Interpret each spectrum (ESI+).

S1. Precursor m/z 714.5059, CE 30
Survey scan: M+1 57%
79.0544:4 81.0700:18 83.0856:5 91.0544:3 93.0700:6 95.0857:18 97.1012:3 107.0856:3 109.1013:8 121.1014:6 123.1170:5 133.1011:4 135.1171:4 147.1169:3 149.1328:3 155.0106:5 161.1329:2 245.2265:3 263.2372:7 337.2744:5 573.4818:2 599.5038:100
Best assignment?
Composition C39H73NO8P+; not identified further. Class: Glycerophospholipids. Estimated probability 0.96. tR 4.6 min.
Annotated peaks: m/z 81.0700 C6H9+ | m/z 83.0856 C6H11+ | m/z 93.0700 C7H9+ | m/z 95.0857 C7H11+ | m/z 109.1013 C8H13+ | m/z 123.1170 C9H15+ | m/z 135.1171 C10H15+ | m/z 155.0106 C3H8O5P+ | m/z 263.2372 C18H31O+ | m/z 337.2744 C21H37O3+

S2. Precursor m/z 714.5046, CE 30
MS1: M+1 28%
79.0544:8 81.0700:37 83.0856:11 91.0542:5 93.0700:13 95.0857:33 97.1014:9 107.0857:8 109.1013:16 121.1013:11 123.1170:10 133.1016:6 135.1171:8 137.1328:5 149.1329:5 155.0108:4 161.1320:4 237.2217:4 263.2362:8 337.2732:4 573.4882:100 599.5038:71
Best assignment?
Ion C39H73NO8P+, likely [M+H]+ of C39H72NO8P; structure open. Class: Glycerophospholipids. Estimated probability 0.98. tR 4.6 min.
Annotated peaks: m/z 79.0544 C6H7+ | m/z 81.0700 C6H9+ | m/z 83.0856 C6H11+ | m/z 91.0542 C7H7+ | m/z 93.0700 C7H9+ | m/z 95.0857 C7H11+ | m/z 97.1014 C7H13+ | m/z 107.0857 C8H11+ | m/z 109.1013 C8H13+ | m/z 123.1170 C9H15+ | m/z 133.1016 C10H13+ | m/z 135.1171 C10H15+ | m/z 137.1328 C10H17+ | m/z 149.1329 C11H17+ | m/z 155.0108 C3H8O5P+ | m/z 237.2217 C16H29O+ | m/z 337.2732 C21H37O3+ | m/z 573.4882 C37H65O4+

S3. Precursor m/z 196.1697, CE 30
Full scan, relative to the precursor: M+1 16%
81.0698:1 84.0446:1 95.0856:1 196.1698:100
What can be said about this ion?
Composition C12H22NO+; not identified further. Estimated probability 1.00. tR 4.6 min.
Annotated peaks: m/z 81.0698 C6H9+ | m/z 84.0446 C4H6NO+ | m/z 95.0856 C7H11+ | m/z 196.1698 C12H22NO+ (precursor)

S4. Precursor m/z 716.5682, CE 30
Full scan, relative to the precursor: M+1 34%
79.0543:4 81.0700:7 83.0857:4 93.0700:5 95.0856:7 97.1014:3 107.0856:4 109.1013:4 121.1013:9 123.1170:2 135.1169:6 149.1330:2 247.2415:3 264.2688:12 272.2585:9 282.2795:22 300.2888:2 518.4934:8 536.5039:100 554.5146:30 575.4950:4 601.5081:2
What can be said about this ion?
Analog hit: HexCer 34:0;O4 | [M+H]+ | delta -18.0106 | -H2O. Ion formula C40H78NO9+. The scaffold is a hypothesis. tR 4.6 min.
Annotated peaks: m/z 247.2415 C18H31+ | m/z 264.2688 C18H34N+ | m/z 272.2585 C16H34NO2+ | m/z 282.2795 C18H36NO+ | m/z 518.4934 C34H64NO2+ | m/z 536.5039 C34H66NO3+

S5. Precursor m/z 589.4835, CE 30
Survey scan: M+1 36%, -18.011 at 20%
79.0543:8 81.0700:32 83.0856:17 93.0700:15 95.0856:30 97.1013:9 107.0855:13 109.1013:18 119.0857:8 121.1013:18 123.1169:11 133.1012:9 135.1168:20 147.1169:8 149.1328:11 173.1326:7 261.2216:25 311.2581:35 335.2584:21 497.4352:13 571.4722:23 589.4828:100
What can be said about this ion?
Composition C37H65O5+; not identified further. Class: Glycerolipids. Estimated probability 0.95. tR 4.6 min.
Annotated peaks: m/z 79.0543 C6H7+ | m/z 81.0700 C6H9+ | m/z 83.0856 C6H11+ | m/z 93.0700 C7H9+ | m/z 95.0856 C7H11+ | m/z 97.1013 C7H13+ | m/z 107.0855 C8H11+ | m/z 109.1013 C8H13+ | m/z 119.0857 C9H11+ | m/z 123.1169 C9H15+ | m/z 133.1012 C10H13+ | m/z 135.1168 C10H15+ | m/z 147.1169 C11H15+ | m/z 149.1328 C11H17+ | m/z 173.1326 C13H17+ | m/z 261.2216 C18H29O+ | m/z 311.2581 C19H35O3+ | m/z 335.2584 C21H35O3+ | m/z 497.4352 C34H57O2+ | m/z 571.4722 C37H63O4+ | m/z 589.4828 C37H65O5+ (precursor)

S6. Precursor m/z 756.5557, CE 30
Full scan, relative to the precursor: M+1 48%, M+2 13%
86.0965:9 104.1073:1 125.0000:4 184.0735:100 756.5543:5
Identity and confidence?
Ion C42H79NO8P+, likely [M+H]+ of C42H78NO8P; structure open. Class: Glycerophospholipids. Estimated probability 0.97. tR 4.6 min.
Annotated peaks: m/z 86.0965 C5H12N+ | m/z 125.0000 C2H6O4P+ | m/z 184.0735 C5H15NO4P+ | m/z 756.5543 C42H79NO8P+ (precursor)

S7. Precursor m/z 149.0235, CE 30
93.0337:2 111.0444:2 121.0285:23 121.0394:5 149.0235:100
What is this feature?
Composition C8H5O3+; not identified further. Estimated probability 1.00. tR 4.6 min.
Annotated peaks: m/z 93.0337 C6H5O+ | m/z 121.0285 C7H5O2+ | m/z 149.0235 C8H5O3+ (precursor)

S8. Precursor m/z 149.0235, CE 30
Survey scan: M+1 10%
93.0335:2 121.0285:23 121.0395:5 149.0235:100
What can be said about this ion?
Composition C8H5O3+; not identified further. Estimated probability 1.00. tR 4.7 min.
Annotated peaks: m/z 93.0335 C6H5O+ | m/z 121.0285 C7H5O2+ | m/z 149.0235 C8H5O3+ (precursor)

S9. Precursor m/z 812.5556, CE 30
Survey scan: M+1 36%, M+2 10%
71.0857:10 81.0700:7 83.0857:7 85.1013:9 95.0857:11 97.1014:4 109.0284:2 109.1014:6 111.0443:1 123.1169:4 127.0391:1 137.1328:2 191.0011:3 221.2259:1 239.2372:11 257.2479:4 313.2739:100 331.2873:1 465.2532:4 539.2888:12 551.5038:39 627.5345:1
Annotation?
[M+NH4]+ of SQDG 16:0_16:0, C41H78O12S (rule-based lipid annotation). tR 4.6 min.
Annotated peaks: m/z 71.0857 C5H11+ | m/z 81.0700 C6H9+ | m/z 83.0857 C6H11+ | m/z 85.1013 C6H13+ | m/z 95.0857 C7H11+ | m/z 109.1014 C8H13+ | m/z 239.2372 C16H31O+ | m/z 257.2479 C16H33O2+ | m/z 313.2739 C19H37O3+ | m/z 539.2888 C25H47O10S+ | m/z 551.5038 C35H67O4+

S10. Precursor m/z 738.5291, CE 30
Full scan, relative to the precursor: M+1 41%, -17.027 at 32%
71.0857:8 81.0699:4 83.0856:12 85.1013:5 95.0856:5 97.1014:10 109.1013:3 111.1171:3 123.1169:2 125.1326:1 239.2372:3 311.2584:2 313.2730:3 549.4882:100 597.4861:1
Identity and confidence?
phosphatidylglycerol (or its isomer BMP); PG 32:1; C38H73O10P; [M+NH4]+. tR 4.6 min.
Annotated peaks: m/z 71.0857 C5H11+ | m/z 83.0856 C6H11+ | m/z 85.1013 C6H13+ | m/z 95.0856 C7H11+ | m/z 97.1014 C7H13+ | m/z 549.4882 C35H65O4+

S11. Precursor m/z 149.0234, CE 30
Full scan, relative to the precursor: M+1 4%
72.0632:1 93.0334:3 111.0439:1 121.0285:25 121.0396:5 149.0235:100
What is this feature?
Composition C8H5O3+; not identified further. Estimated probability 1.00. tR 4.6 min.
Annotated peaks: m/z 93.0334 C6H5O+ | m/z 121.0285 C7H5O2+ | m/z 149.0235 C8H5O3+ (precursor)

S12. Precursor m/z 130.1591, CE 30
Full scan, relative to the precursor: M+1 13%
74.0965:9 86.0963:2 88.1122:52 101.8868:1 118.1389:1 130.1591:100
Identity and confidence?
Composition C8H20N+; not identified further. Class: Organonitrogen compounds. Estimated probability 1.00. tR 4.7 min.
Annotated peaks: m/z 74.0965 C4H12N+ | m/z 88.1122 C5H14N+ | m/z 130.1591 C8H20N+ (precursor)

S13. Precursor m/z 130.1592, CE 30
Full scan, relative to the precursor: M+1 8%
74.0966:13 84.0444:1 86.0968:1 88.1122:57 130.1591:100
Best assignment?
Composition C8H20N+; not identified further. Class: Organonitrogen compounds. Estimated probability 1.00. tR 4.5 min.
Annotated peaks: m/z 74.0966 C4H12N+ | m/z 88.1122 C5H14N+ | m/z 130.1591 C8H20N+ (precursor)

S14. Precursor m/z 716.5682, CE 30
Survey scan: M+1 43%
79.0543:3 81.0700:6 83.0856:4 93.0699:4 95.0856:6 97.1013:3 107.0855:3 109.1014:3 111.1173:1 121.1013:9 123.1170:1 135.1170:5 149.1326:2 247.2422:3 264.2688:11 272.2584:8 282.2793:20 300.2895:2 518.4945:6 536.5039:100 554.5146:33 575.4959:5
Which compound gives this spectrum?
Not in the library, but it fragments like HexCer 34:0;O4 offset by -18.0106 = -H2O. Ion formula C40H78NO9+. The link is tentative. tR 4.7 min.
Annotated peaks: m/z 247.2422 C18H31+ | m/z 264.2688 C18H34N+ | m/z 272.2584 C16H34NO2+ | m/z 282.2793 C18H36NO+ | m/z 300.2895 C18H38NO2+ | m/z 518.4945 C34H64NO2+ | m/z 536.5039 C34H66NO3+

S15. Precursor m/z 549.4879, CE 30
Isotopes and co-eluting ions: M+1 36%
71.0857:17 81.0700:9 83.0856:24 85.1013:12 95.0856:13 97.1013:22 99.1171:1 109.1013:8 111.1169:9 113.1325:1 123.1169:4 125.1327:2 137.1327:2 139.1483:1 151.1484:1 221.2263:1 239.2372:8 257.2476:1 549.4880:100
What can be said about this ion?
Composition C35H65O4+; not identified further. Estimated probability 0.99. tR 4.6 min.
Annotated peaks: m/z 71.0857 C5H11+ | m/z 81.0700 C6H9+ | m/z 83.0856 C6H11+ | m/z 85.1013 C6H13+ | m/z 95.0856 C7H11+ | m/z 97.1013 C7H13+ | m/z 99.1171 C7H15+ | m/z 109.1013 C8H13+ | m/z 111.1169 C8H15+ | m/z 123.1169 C9H15+ | m/z 125.1327 C9H17+ | m/z 137.1327 C10H17+ | m/z 239.2372 C16H31O+ | m/z 549.4880 C35H65O4+ (precursor)

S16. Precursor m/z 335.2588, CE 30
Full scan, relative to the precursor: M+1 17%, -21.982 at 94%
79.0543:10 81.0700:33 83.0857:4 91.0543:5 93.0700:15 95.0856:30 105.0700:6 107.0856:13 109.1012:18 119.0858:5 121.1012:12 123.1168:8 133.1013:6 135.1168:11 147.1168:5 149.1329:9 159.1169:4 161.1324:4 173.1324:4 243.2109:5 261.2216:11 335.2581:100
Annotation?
Composition C21H35O3+; not identified further. May be an in-source fragment. Estimated probability 1.00. tR 4.6 min.
Annotated peaks: m/z 79.0543 C6H7+ | m/z 81.0700 C6H9+ | m/z 83.0857 C6H11+ | m/z 91.0543 C7H7+ | m/z 93.0700 C7H9+ | m/z 95.0856 C7H11+ | m/z 105.0700 C8H9+ | m/z 107.0856 C8H11+ | m/z 109.1012 C8H13+ | m/z 119.0858 C9H11+ | m/z 123.1168 C9H15+ | m/z 133.1013 C10H13+ | m/z 135.1168 C10H15+ | m/z 147.1168 C11H15+ | m/z 149.1329 C11H17+ | m/z 159.1169 C12H15+ | m/z 161.1324 C12H17+ | m/z 173.1324 C13H17+ | m/z 243.2109 C18H27+ | m/z 261.2216 C18H29O+ | m/z 335.2581 C21H35O3+ (precursor)

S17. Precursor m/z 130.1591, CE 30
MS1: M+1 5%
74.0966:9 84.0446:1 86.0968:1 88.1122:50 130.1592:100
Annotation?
Composition C8H20N+; not identified further. Class: Organonitrogen compounds. Estimated probability 1.00. tR 4.6 min.
Annotated peaks: m/z 74.0966 C4H12N+ | m/z 88.1122 C5H14N+ | m/z 130.1592 C8H20N+ (precursor)

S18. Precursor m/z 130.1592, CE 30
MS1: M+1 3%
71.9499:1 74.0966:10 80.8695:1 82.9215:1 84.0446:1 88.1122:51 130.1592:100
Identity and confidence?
Composition C8H20N+; not identified further. Class: Organonitrogen compounds. Estimated probability 1.00. tR 4.6 min.
Annotated peaks: m/z 74.0966 C4H12N+ | m/z 88.1122 C5H14N+ | m/z 130.1592 C8H20N+ (precursor)

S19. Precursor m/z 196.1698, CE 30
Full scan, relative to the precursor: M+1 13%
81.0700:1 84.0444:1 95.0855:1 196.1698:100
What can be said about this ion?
Composition C12H22NO+; not identified further. Estimated probability 1.00. tR 4.6 min.
Annotated peaks: m/z 81.0700 C6H9+ | m/z 84.0444 C4H6NO+ | m/z 95.0855 C7H11+ | m/z 196.1698 C12H22NO+ (precursor)

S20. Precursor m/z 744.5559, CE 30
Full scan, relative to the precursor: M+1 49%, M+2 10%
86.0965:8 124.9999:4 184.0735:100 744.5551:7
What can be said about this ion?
Ion C41H79NO8P+, likely [M+H]+ of C41H78NO8P; structure open. Class: Glycerophospholipids. Estimated probability 1.00. tR 4.7 min.
Annotated peaks: m/z 86.0965 C5H12N+ | m/z 184.0735 C5H15NO4P+ | m/z 744.5551 C41H79NO8P+ (precursor)

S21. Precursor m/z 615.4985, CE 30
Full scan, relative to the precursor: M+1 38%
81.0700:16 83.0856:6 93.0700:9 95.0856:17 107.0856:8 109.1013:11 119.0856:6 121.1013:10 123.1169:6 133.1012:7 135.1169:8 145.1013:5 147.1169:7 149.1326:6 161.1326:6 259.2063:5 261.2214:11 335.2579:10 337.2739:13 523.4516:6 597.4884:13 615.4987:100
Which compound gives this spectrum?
Composition C39H67O5+; not identified further. Class: Glycerolipids. Estimated probability 0.99. tR 4.6 min.
Annotated peaks: m/z 81.0700 C6H9+ | m/z 83.0856 C6H11+ | m/z 93.0700 C7H9+ | m/z 95.0856 C7H11+ | m/z 107.0856 C8H11+ | m/z 109.1013 C8H13+ | m/z 119.0856 C9H11+ | m/z 123.1169 C9H15+ | m/z 133.1012 C10H13+ | m/z 135.1169 C10H15+ | m/z 145.1013 C11H13+ | m/z 147.1169 C11H15+ | m/z 149.1326 C11H17+ | m/z 161.1326 C12H17+ | m/z 259.2063 C18H27O+ | m/z 261.2214 C18H29O+ | m/z 335.2579 C21H35O3+ | m/z 337.2739 C21H37O3+ | m/z 523.4516 C36H59O2+ | m/z 597.4884 C39H65O4+ | m/z 615.4987 C39H67O5+ (precursor)

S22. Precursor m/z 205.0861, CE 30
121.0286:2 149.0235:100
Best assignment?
Composition C12H13O3+; not identified further. Estimated probability 1.00. tR 4.6 min.
Annotated peaks: m/z 149.0235 C8H5O3+
Candidates for C12H14O4 [M+H-H2O]+, with the chance of each: Monobutyl phthalate, CCCCOC(=O)c1ccccc1C(=O)O, p=10% | something else, p=90%

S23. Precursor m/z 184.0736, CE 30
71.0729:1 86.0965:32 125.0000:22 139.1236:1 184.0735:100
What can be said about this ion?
Composition C5H15NO4P+; not identified further. Estimated probability 0.99. tR 4.6 min.
Annotated peaks: m/z 86.0965 C5H12N+ | m/z 125.0000 C2H6O4P+ | m/z 184.0735 C5H15NO4P+ (precursor)

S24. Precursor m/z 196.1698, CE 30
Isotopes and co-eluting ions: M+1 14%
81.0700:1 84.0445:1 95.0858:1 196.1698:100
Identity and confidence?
Composition C12H22NO+; not identified further. Estimated probability 1.00. tR 4.7 min.
Annotated peaks: m/z 81.0700 C6H9+ | m/z 84.0445 C4H6NO+ | m/z 95.0858 C7H11+ | m/z 196.1698 C12H22NO+ (precursor)

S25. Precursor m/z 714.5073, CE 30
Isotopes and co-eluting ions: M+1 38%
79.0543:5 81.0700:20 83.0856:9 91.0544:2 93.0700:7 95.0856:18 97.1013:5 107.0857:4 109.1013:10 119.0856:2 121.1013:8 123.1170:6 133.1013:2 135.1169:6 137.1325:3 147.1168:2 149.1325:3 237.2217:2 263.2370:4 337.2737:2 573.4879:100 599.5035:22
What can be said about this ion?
phosphatidylethanolamine; PE 34:3; C39H72NO8P; [M+H]+. Sum composition; the individual chains are not resolved. tR 4.6 min.
Annotated peaks: m/z 79.0543 C6H7+ | m/z 81.0700 C6H9+ | m/z 83.0856 C6H11+ | m/z 93.0700 C7H9+ | m/z 95.0856 C7H11+ | m/z 97.1013 C7H13+ | m/z 107.0857 C8H11+ | m/z 109.1013 C8H13+ | m/z 123.1170 C9H15+ | m/z 135.1169 C10H15+ | m/z 573.4879 C37H65O4+

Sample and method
Species: Arabidopsis thaliana
MS platform: Thermo Q Exactive HF hybrid Orbitrap
Material: plant tissue
Method: lipidomics, CSH C18, positive mode
Study: Arabidopsis Nit1 knockout metabolomics
Repository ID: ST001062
